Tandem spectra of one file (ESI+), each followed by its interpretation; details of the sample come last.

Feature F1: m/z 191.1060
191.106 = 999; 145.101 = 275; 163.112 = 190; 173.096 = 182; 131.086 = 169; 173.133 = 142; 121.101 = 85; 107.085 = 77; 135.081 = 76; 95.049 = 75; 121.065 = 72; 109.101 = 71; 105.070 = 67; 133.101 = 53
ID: The ion is C12H15O2+. It comes off at 12.7 min.
Peaks:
- m/z 95.049 C6H7O+ loss of C6H8O
- m/z 105.070 C8H9+ loss of C4H6O2
- m/z 107.085 C8H11+ loss of C4H4O2
- m/z 109.101 C8H13+ loss of C4H2O2
- m/z 121.065 C8H9O+ loss of C4H6O
- m/z 121.101 C9H13+ loss of C3H2O2
- m/z 131.086 C10H11+ loss of C2H4O2
- m/z 133.101 C10H13+ loss of C2H2O2
- m/z 135.081 C9H11O+ loss of C3H4O
- m/z 145.101 C11H13+ loss of CH2O2
- m/z 163.112 C11H15O+ loss of CO
- m/z 173.096 C12H13O+ loss of H2O
- m/z 191.106 C12H15O2+ (precursor)
Possible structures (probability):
- 0.09 CCC=Cc1oc(O)c2c1CCC=C2 as [M+H]+
- 0.05 O=C1CC2CCC(=O)C2CC=CCCO1 as [M+H-H2O]+
- 0.04 O=C(O)CCCCCCC1=CC=CC1=O as [M+H-H2O]+ (in silico)
- 0.82 something else

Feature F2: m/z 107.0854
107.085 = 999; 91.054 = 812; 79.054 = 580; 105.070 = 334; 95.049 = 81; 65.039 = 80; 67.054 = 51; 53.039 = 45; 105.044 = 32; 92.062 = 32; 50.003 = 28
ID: The ion is C8H11+. It comes off at 12.5 min.
Peaks:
- m/z 53.039 C4H5+ loss of C4H6
- m/z 65.039 C5H5+ loss of C3H6
- m/z 67.054 C5H7+ loss of C3H4
- m/z 79.054 C6H7+ loss of C2H4
- m/z 91.054 C7H7+ loss of CH4
- m/z 107.085 C8H11+ (precursor)

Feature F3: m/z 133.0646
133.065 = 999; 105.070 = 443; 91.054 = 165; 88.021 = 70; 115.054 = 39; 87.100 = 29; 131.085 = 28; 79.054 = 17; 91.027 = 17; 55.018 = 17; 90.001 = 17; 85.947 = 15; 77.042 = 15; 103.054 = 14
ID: The ion is C9H9O+. It comes off at 12.7 min.
Peaks:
- m/z 91.054 C7H7+ loss of C2H2O
- m/z 105.070 C8H9+ loss of CO
- m/z 115.054 C9H7+ loss of H2O
- m/z 133.065 C9H9O+ (precursor)

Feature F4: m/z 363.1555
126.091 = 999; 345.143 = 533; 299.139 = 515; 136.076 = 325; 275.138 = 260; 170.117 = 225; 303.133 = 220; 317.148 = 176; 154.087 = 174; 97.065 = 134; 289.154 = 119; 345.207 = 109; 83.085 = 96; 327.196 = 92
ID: The ion is C18H23N2O6+. It comes off at 12.7 min.
Peaks:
- m/z 83.085 C6H11+
- m/z 97.065 C6H9O+
- m/z 126.091 C7H12NO+
- m/z 136.076 C8H10NO+
- m/z 154.087 C8H12NO2+
- m/z 170.117 C9H16NO2+ loss of C9H7NO4
- m/z 275.138 C15H19N2O3+ loss of C3H4O3
- m/z 289.154 C16H21N2O3+ loss of C2H2O3
- m/z 299.139 C17H19N2O3+ loss of CH2O2 + H2O
- m/z 303.133 C16H19N2O4+ loss of C2H4O2

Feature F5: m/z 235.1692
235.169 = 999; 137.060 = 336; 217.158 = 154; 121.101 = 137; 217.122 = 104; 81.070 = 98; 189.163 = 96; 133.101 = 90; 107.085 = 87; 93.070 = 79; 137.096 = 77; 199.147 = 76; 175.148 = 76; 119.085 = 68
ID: The ion is C15H23O2+. It comes off at 12.7 min.
Peaks:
- m/z 81.070 C6H9+ loss of C9H14O2
- m/z 93.070 C7H9+ loss of C8H14O2
- m/z 107.085 C8H11+ loss of C7H12O2
- m/z 119.085 C9H11+ loss of C6H12O2
- m/z 121.101 C9H13+ loss of C6H10O2
- m/z 133.101 C10H13+ loss of C5H10O2
- m/z 137.060 C8H9O2+ loss of C7H14
- m/z 137.096 C9H13O+ loss of C6H10O
- m/z 175.148 C13H19+ loss of C2H4O2
- m/z 189.163 C14H21+ loss of CH2O2
- m/z 199.147 C15H19+ loss of 2 H2O
- m/z 217.158 C15H21O+ loss of H2O
- m/z 235.169 C15H23O2+ (precursor)

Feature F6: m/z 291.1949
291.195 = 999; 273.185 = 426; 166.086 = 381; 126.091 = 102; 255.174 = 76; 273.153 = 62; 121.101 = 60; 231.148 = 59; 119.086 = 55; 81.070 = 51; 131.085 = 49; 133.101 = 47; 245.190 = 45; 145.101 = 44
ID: The ion is C18H27O3+. It comes off at 12.5 min.
Peaks:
- m/z 81.070 C6H9+
- m/z 119.086 C9H11+ loss of C9H16O3
- m/z 121.101 C9H13+ loss of C9H14O3
- m/z 131.085 C10H11+ loss of C8H16O3
- m/z 133.101 C10H13+ loss of C8H14O3
- m/z 145.101 C11H13+ loss of C7H14O3
- m/z 245.190 C17H25O+ loss of CH2O2
- m/z 255.174 C18H23O+ loss of 2 H2O
- m/z 273.185 C18H25O2+ loss of H2O
- m/z 291.195 C18H27O3+ (precursor)

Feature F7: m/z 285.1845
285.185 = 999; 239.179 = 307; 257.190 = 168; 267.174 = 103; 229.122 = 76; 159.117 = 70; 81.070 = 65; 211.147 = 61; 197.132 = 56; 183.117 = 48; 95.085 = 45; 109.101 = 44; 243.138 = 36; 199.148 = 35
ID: The ion is C19H25O2+. It comes off at 12.6 min.
Peaks:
- m/z 81.070 C6H9+
- m/z 95.085 C7H11+ loss of C12H14O2
- m/z 109.101 C8H13+ loss of C11H12O2
- m/z 159.117 C12H15+ loss of C7H10O2
- m/z 183.117 C14H15+ loss of C5H10O2
- m/z 197.132 C15H17+ loss of C4H8O2
- m/z 199.148 C15H19+ loss of C4H6O2
- m/z 211.147 C16H19+ loss of C3H6O2
- m/z 229.122 C15H17O2+ loss of C4H8
- m/z 239.179 C18H23+ loss of CH2O2
- m/z 243.138 C16H19O2+ loss of C3H6
- m/z 257.190 C18H25O+ loss of CO
- m/z 267.174 C19H23O+ loss of H2O
- m/z 285.185 C19H25O2+ (precursor)

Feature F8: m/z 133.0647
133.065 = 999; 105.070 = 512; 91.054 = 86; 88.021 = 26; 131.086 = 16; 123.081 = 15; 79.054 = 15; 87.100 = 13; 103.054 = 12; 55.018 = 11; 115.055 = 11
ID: The ion is C9H9O+. It comes off at 12.3 min.
Peaks:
- m/z 91.054 C7H7+ loss of C2H2O
- m/z 105.070 C8H9+ loss of CO
- m/z 133.065 C9H9O+ (precursor)

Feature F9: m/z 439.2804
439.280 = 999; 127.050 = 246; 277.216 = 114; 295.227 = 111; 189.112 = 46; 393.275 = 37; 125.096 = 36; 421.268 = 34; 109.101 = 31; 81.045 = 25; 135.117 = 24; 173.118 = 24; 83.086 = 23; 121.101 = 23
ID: Formula C23H38N2O6 ([M+H]+), rings plus double bonds: 6. No structure assigned. It comes off at 12.3 min.
Peaks:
- m/z 81.045 C4H5N2+
- m/z 83.086 C6H11+
- m/z 109.101 C8H13+
- m/z 121.101 C9H13+
- m/z 125.096 C8H13O+
- m/z 127.050 C5H7N2O2+
- m/z 135.117 C10H15+
- m/z 173.118 C9H17O3+
- m/z 189.112 C9H17O4+
- m/z 277.216 C18H29O2+ loss of C5H10N2O4
- m/z 295.227 C18H31O3+ loss of C5H8N2O3
- m/z 393.275 C22H37N2O4+ loss of CH2O2
- m/z 439.280 C23H39N2O6+ (precursor)

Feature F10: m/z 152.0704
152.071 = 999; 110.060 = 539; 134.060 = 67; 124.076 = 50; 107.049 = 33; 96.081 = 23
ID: The ion is C8H10NO2+. It comes off at 12.4 min.
Peaks:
- m/z 96.081 C6H10N+ loss of C2O2
- m/z 107.049 C7H7O+ loss of CH3NO
- m/z 110.060 C6H8NO+ loss of C2H2O
- m/z 124.076 C7H10NO+ loss of CO
- m/z 134.060 C8H8NO+ loss of H2O
- m/z 152.071 C8H10NO2+ (precursor)

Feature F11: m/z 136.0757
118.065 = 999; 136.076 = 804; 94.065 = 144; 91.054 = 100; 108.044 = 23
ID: The ion is C8H10NO+. It comes off at 12.4 min.
Peaks:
- m/z 91.054 C7H7+ loss of CH3NO
- m/z 94.065 C6H8N+ loss of C2H2O
- m/z 118.065 C8H8N+ loss of H2O
- m/z 136.076 C8H10NO+ (precursor)

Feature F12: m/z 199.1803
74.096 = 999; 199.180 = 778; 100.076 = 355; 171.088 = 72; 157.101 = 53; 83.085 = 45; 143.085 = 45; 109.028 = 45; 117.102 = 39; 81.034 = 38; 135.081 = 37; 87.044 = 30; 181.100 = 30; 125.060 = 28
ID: Likely formula C11H22N2O ([M+H]+, ion C11H23N2O+). Class: Organic carbonic acids and derivatives. It comes off at 12.4 min.
Peaks:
- m/z 74.096 C4H12N+ loss of C7H11NO
- m/z 83.085 C6H11+ loss of C5H12N2O
- m/z 100.076 C5H10NO+ loss of C6H13N
- m/z 199.180 C11H23N2O+ (precursor)
Possible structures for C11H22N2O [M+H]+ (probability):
- 0.20 3-cyclohexyl-1,1-diethylurea, CCN(CC)C(=O)NC1CCCCC1
- 0.80 something else

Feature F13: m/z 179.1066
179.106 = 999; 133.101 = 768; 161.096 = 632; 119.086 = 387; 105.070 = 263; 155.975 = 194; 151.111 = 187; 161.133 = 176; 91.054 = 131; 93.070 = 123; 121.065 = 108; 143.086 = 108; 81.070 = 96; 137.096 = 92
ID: Likely formula C11H14O2 ([M+H]+, ion C11H15O2+). It comes off at 12.4 min.
Peaks:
- m/z 81.070 C6H9+ loss of C5H6O2
- m/z 91.054 C7H7+ loss of C4H8O2
- m/z 93.070 C7H9+ loss of C4H6O2
- m/z 105.070 C8H9+ loss of C3H6O2
- m/z 119.086 C9H11+ loss of C2H4O2
- m/z 121.065 C8H9O+ loss of C3H6O
- m/z 133.101 C10H13+ loss of CH2O2
- m/z 137.096 C9H13O+ loss of C2H2O
- m/z 143.086 C11H11+ loss of 2 H2O
- m/z 151.111 C10H15O+ loss of CO
- m/z 161.096 C11H13O+ loss of H2O
- m/z 179.106 C11H15O2+ (precursor)
Possible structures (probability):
- 0.19 Loliolide, CC1(C)CC(O)CC2(C)OC(=O)C=C12 as [M+H-H2O]+
- 0.04 4a,7-dimethyl-6,8a-dihydro-5H-chromen-2-one, CC1=CC2OC(=O)C=CC2(C)CC1 as [M+H]+
- 0.77 something else

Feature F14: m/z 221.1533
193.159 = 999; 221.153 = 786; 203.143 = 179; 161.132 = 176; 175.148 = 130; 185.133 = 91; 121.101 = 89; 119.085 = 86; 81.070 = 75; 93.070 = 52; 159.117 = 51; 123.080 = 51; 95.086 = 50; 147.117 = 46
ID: The ion is C14H21O2+. It comes off at 12.2 min.
Peaks:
- m/z 81.070 C6H9+ loss of C8H12O2
- m/z 93.070 C7H9+ loss of C7H12O2
- m/z 95.086 C7H11+ loss of C7H10O2
- m/z 119.085 C9H11+ loss of C5H10O2
- m/z 121.101 C9H13+ loss of C5H8O2
- m/z 123.080 C8H11O+ loss of C6H10O
- m/z 147.117 C11H15+ loss of C3H6O2
- m/z 159.117 C12H15+ loss of C2H6O2
- m/z 161.132 C12H17+ loss of C2H4O2
- m/z 175.148 C13H19+ loss of CH2O2
- m/z 185.133 C14H17+ loss of 2 H2O
- m/z 193.159 C13H21O+ loss of CO
- m/z 203.143 C14H19O+ loss of H2O
- m/z 221.153 C14H21O2+ (precursor)

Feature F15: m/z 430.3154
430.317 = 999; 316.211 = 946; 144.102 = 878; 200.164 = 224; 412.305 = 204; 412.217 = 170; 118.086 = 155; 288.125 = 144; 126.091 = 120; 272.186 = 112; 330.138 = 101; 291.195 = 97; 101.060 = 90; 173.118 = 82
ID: Formula C23H43NO6 ([M+H]+), rings plus double bonds: 3. No structure assigned. It comes off at 12.2 min.
Peaks:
- m/z 101.060 C5H9O2+
- m/z 118.086 C5H12NO2+
- m/z 126.091 C7H12NO+
- m/z 144.102 C7H14NO2+
- m/z 173.118 C9H17O3+
- m/z 200.164 C11H22NO2+
- m/z 272.186 C14H26NO4+ loss of C9H18O2
- m/z 316.211 C16H30NO5+ loss of C7H14O
- m/z 412.305 C23H42NO5+ loss of H2O
- m/z 430.317 C23H44NO6+ (precursor)

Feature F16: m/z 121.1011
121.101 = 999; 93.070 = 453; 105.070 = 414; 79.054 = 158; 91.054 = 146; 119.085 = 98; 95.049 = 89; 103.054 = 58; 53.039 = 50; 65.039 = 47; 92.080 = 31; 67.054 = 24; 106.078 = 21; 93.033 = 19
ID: The ion is C9H13+. It comes off at 12.3 min.
Peaks:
- m/z 53.039 C4H5+ loss of C5H8
- m/z 65.039 C5H5+ loss of C4H8
- m/z 67.054 C5H7+ loss of C4H6
- m/z 79.054 C6H7+ loss of C3H6
- m/z 91.054 C7H7+ loss of C2H6
- m/z 93.070 C7H9+ loss of C2H4
- m/z 105.070 C8H9+ loss of CH4
- m/z 121.101 C9H13+ (precursor)

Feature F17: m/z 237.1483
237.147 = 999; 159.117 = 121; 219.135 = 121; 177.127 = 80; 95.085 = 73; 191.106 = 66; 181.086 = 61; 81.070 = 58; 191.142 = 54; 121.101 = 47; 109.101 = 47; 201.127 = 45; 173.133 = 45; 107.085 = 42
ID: The ion is C14H21O3+. It comes off at 12.8 min.
Peaks:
- m/z 81.070 C6H9+ loss of C8H12O3
- m/z 95.085 C7H11+ loss of C7H10O3
- m/z 107.085 C8H11+ loss of C6H10O3
- m/z 109.101 C8H13+ loss of C6H8O3
- m/z 121.101 C9H13+ loss of C5H8O3
- m/z 159.117 C12H15+ loss of C2H6O3
- m/z 173.133 C13H17+ loss of CH2O2 + H2O
- m/z 177.127 C12H17O+ loss of C2H4O2
- m/z 181.086 C10H13O3+ loss of C4H8
- m/z 191.106 C12H15O2+ loss of C2H6O
- m/z 191.142 C13H19O+ loss of CH2O2
- m/z 201.127 C14H17O+ loss of 2 H2O
- m/z 237.147 C14H21O3+ (precursor)

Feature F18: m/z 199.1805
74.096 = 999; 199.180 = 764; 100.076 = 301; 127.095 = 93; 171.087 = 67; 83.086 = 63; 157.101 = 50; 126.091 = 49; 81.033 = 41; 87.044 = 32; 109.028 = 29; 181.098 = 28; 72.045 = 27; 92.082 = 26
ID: Likely formula C11H22N2O ([M+H]+, ion C11H23N2O+). It comes off at 12.2 min.
Peaks:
- m/z 74.096 C4H12N+ loss of C7H11NO
- m/z 81.033 C5H5O+ loss of C6H18N2
- m/z 83.086 C6H11+ loss of C5H12N2O
- m/z 100.076 C5H10NO+ loss of C6H13N
- m/z 126.091 C7H12NO+ loss of C4H11N
- m/z 199.180 C11H23N2O+ (precursor)
Possible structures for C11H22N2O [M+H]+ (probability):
- 0.20 3-cyclohexyl-1,1-diethylurea, CCN(CC)C(=O)NC1CCCCC1
- 0.80 something else

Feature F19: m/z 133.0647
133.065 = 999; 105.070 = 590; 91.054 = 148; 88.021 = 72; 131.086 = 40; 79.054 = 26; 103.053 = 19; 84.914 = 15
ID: The ion is C9H9O+. It comes off at 12.5 min.
Peaks:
- m/z 79.054 C6H7+ loss of C3H2O
- m/z 91.054 C7H7+ loss of C2H2O
- m/z 105.070 C8H9+ loss of CO
- m/z 133.065 C9H9O+ (precursor)

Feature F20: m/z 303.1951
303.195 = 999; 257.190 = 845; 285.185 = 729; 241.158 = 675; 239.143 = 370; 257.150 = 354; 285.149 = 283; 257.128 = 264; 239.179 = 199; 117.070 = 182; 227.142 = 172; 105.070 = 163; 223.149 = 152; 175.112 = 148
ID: The ion is C19H27O3+. It comes off at 12.7 min.
Peaks:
- m/z 105.070 C8H9+ loss of C11H18O3
- m/z 117.070 C9H9+ loss of C10H18O3
- m/z 175.112 C12H15O+ loss of C7H12O2
- m/z 223.149 C17H19+ loss of C2H8O3
- m/z 227.142 C16H19O+ loss of C3H8O2
- m/z 239.143 C17H19O+ loss of C2H8O2
- m/z 239.179 C18H23+ loss of CH2O2 + H2O
- m/z 241.158 C17H21O+ loss of C2H6O2
- m/z 257.190 C18H25O+ loss of CH2O2
- m/z 285.185 C19H25O2+ loss of H2O
- m/z 303.195 C19H27O3+ (precursor)

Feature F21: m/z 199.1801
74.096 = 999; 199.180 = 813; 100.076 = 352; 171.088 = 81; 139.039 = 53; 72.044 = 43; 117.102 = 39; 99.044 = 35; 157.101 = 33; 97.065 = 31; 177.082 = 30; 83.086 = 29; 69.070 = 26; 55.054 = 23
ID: Likely formula C11H22N2O ([M+H]+, ion C11H23N2O+). It comes off at 12.8 min.
Peaks:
- m/z 72.044 C3H6NO+ loss of C8H17N
- m/z 74.096 C4H12N+ loss of C7H11NO
- m/z 100.076 C5H10NO+ loss of C6H13N
- m/z 199.180 C11H23N2O+ (precursor)
Possible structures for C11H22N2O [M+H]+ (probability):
- 0.20 3-cyclohexyl-1,1-diethylurea, CCN(CC)C(=O)NC1CCCCC1
- 0.80 something else

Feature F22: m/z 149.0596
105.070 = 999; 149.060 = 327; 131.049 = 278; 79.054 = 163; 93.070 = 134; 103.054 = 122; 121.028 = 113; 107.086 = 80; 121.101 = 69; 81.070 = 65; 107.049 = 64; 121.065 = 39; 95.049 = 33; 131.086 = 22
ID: The ion is C9H9O2+. It comes off at 12.3 min.
Peaks:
- m/z 79.054 C6H7+ loss of C3H2O2
- m/z 93.070 C7H9+ loss of C2O2
- m/z 103.054 C8H7+ loss of CH2O2
- m/z 105.070 C8H9+ loss of CO2
- m/z 107.049 C7H7O+ loss of C2H2O
- m/z 121.028 C7H5O2+ loss of C2H4
- m/z 131.049 C9H7O+ loss of H2O
- m/z 149.060 C9H9O2+ (precursor)

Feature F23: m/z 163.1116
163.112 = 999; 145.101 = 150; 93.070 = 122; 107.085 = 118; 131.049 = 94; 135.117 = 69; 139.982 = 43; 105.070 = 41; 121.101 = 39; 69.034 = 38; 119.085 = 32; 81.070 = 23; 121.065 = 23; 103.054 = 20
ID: The ion is C11H15O+. It comes off at 12.7 min.
Peaks:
- m/z 69.034 C4H5O+ loss of C7H10
- m/z 81.070 C6H9+ loss of C5H6O
- m/z 93.070 C7H9+ loss of C4H6O
- m/z 103.054 C8H7+ loss of C3H8O
- m/z 105.070 C8H9+ loss of C3H6O
- m/z 107.085 C8H11+ loss of C3H4O
- m/z 119.085 C9H11+ loss of C2H4O
- m/z 121.065 C8H9O+ loss of C3H6
- m/z 121.101 C9H13+ loss of C2H2O
- m/z 135.117 C10H15+ loss of CO
- m/z 145.101 C11H13+ loss of H2O
- m/z 163.112 C11H15O+ (precursor)

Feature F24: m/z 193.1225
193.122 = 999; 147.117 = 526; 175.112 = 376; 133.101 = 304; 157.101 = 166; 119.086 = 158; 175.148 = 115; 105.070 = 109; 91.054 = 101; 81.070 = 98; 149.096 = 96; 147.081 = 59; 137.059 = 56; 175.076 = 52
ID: The ion is C12H17O2+. It comes off at 12.4 min.
Peaks:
- m/z 81.070 C6H9+ loss of C6H8O2
- m/z 91.054 C7H7+ loss of C5H10O2
- m/z 105.070 C8H9+ loss of C4H8O2
- m/z 119.086 C9H11+ loss of C3H6O2
- m/z 133.101 C10H13+ loss of C2H4O2
- m/z 137.059 C8H9O2+ loss of C4H8
- m/z 147.081 C10H11O+ loss of C2H6O
- m/z 147.117 C11H15+ loss of CH2O2
- m/z 149.096 C10H13O+ loss of C2H4O
- m/z 157.101 C12H13+ loss of 2 H2O
- m/z 175.112 C12H15O+ loss of H2O
- m/z 193.122 C12H17O2+ (precursor)

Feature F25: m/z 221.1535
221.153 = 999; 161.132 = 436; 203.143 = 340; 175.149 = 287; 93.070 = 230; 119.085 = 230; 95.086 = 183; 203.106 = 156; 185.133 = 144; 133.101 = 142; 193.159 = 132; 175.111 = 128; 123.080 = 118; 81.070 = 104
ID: The ion is C14H21O2+. It comes off at 12.4 min.
Peaks:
- m/z 81.070 C6H9+ loss of C8H12O2
- m/z 93.070 C7H9+ loss of C7H12O2
- m/z 95.086 C7H11+ loss of C7H10O2
- m/z 119.085 C9H11+ loss of C5H10O2
- m/z 123.080 C8H11O+ loss of C6H10O
- m/z 133.101 C10H13+ loss of C4H8O2
- m/z 161.132 C12H17+ loss of C2H4O2
- m/z 175.111 C12H15O+ loss of C2H6O
- m/z 175.149 C13H19+ loss of CH2O2
- m/z 185.133 C14H17+ loss of 2 H2O
- m/z 193.159 C13H21O+ loss of CO
- m/z 203.143 C14H19O+ loss of H2O
- m/z 221.153 C14H21O2+ (precursor)

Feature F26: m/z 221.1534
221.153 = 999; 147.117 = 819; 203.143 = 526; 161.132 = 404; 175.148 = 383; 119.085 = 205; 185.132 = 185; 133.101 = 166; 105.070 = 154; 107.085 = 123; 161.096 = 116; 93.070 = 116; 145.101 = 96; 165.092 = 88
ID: The ion is C14H21O2+. It comes off at 12.5 min.
Peaks:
- m/z 93.070 C7H9+ loss of C7H12O2
- m/z 105.070 C8H9+ loss of C6H12O2
- m/z 107.085 C8H11+ loss of C6H10O2
- m/z 119.085 C9H11+ loss of C5H10O2
- m/z 133.101 C10H13+ loss of C4H8O2
- m/z 145.101 C11H13+ loss of C3H8O2
- m/z 147.117 C11H15+ loss of C3H6O2
- m/z 161.096 C11H13O+ loss of C3H8O
- m/z 161.132 C12H17+ loss of C2H4O2
- m/z 165.092 C10H13O2+ loss of C4H8
- m/z 175.148 C13H19+ loss of CH2O2
- m/z 185.132 C14H17+ loss of 2 H2O
- m/z 203.143 C14H19O+ loss of H2O
- m/z 221.153 C14H21O2+ (precursor)

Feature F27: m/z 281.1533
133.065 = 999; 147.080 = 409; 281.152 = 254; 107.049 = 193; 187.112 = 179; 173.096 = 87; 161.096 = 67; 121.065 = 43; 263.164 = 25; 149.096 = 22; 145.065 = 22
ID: The ion is C19H21O2+. It comes off at 12.5 min.
Peaks:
- m/z 107.049 C7H7O+ loss of C12H14O
- m/z 121.065 C8H9O+ loss of C11H12O
- m/z 133.065 C9H9O+ loss of C10H12O
- m/z 147.080 C10H11O+ loss of C9H10O
- m/z 161.096 C11H13O+ loss of C8H8O
- m/z 173.096 C12H13O+ loss of C7H8O
- m/z 187.112 C13H15O+ loss of C6H6O
- m/z 281.152 C19H21O2+ (precursor)

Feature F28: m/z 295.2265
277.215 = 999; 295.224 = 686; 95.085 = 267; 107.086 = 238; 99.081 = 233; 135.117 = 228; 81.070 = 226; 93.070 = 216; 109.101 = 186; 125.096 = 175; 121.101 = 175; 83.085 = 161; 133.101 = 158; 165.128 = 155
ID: The ion is C18H31O3+. It comes off at 12.8 min.
Peaks:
- m/z 81.070 C6H9+
- m/z 83.085 C6H11+
- m/z 93.070 C7H9+
- m/z 95.085 C7H11+
- m/z 99.081 C6H11O+ loss of C12H20O2
- m/z 107.086 C8H11+ loss of C10H20O3
- m/z 109.101 C8H13+ loss of C10H18O3
- m/z 121.101 C9H13+ loss of C9H18O3
- m/z 125.096 C8H13O+ loss of C10H18O2
- m/z 133.101 C10H13+ loss of C8H18O3
- m/z 135.117 C10H15+ loss of C8H16O3
- m/z 165.128 C11H17O+ loss of C7H14O2
- m/z 277.215 C18H29O2+ loss of H2O
- m/z 295.224 C18H31O3+ (precursor)

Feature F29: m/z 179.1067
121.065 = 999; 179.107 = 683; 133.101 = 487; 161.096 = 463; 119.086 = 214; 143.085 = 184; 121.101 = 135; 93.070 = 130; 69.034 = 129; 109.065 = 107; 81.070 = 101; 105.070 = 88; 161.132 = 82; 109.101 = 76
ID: The ion is C11H15O2+. It comes off at 12.3 min.
Peaks:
- m/z 69.034 C4H5O+ loss of C7H10O
- m/z 81.070 C6H9+ loss of C5H6O2
- m/z 93.070 C7H9+ loss of C4H6O2
- m/z 105.070 C8H9+ loss of C3H6O2
- m/z 109.065 C7H9O+ loss of C4H6O
- m/z 109.101 C8H13+ loss of C3H2O2
- m/z 119.086 C9H11+ loss of C2H4O2
- m/z 121.065 C8H9O+ loss of C3H6O
- m/z 121.101 C9H13+ loss of C2H2O2
- m/z 133.101 C10H13+ loss of CH2O2
- m/z 143.085 C11H11+ loss of 2 H2O
- m/z 161.096 C11H13O+ loss of H2O
- m/z 179.107 C11H15O2+ (precursor)

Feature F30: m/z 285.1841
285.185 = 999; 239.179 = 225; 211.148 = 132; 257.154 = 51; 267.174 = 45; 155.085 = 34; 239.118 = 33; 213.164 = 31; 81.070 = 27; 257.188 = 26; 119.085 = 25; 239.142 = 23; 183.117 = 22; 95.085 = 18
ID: The ion is C19H25O2+. It comes off at 12.3 min.
Peaks:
- m/z 81.070 C6H9+
- m/z 95.085 C7H11+ loss of C12H14O2
- m/z 119.085 C9H11+ loss of C10H14O2
- m/z 155.085 C12H11+ loss of C7H14O2
- m/z 183.117 C14H15+ loss of C5H10O2
- m/z 211.148 C16H19+ loss of C3H6O2
- m/z 213.164 C16H21+ loss of C3H4O2
- m/z 239.142 C17H19O+ loss of C2H6O
- m/z 239.179 C18H23+ loss of CH2O2
- m/z 257.154 C17H21O2+ loss of C2H4
- m/z 267.174 C19H23O+ loss of H2O
- m/z 285.185 C19H25O2+ (precursor)

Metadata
Species: Homo sapiens
Method: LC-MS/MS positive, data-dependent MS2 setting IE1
Material: stool
Extract: lyophilized
Treatment: vegan diet
Dataset: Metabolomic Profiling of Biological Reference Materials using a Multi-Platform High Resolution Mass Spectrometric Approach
